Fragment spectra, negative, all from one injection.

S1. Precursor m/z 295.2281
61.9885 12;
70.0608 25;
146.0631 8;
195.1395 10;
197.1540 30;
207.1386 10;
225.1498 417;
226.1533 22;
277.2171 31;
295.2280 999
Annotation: The ion is C18H31O3-. Likely class: Fatty Acyls. CE 27.5.
Annotated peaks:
295.2280 precursor
277.2171 C18H29O2- (H2O lost)
225.1498 C13H21O3- (C5H10 lost)

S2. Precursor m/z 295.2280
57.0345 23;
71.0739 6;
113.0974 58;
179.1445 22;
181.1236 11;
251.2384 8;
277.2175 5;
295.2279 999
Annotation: The ion is C18H31O3-. CE 27.5.
Annotated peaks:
295.2279 precursor
277.2175 C18H29O2- (H2O lost)
251.2384 C17H31O- (CO2 lost)
181.1236 C11H17O2- (C7H14O lost)
179.1445 C12H19O- (C6H12O2 lost)
113.0974 C7H13O- (C11H18O2 lost)
57.0345 C3H5O-

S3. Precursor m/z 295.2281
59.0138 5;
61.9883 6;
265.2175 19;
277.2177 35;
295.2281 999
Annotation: The ion is C18H31O3-. CE 27.5.
Annotated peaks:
295.2281 precursor
277.2177 C18H29O2- (H2O lost)
265.2175 C17H29O2- (CH2O lost)
59.0138 C2H3O2-

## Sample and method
Organism listed for the study: Persicaria chinensis
Instrument: Q Exactive
Title: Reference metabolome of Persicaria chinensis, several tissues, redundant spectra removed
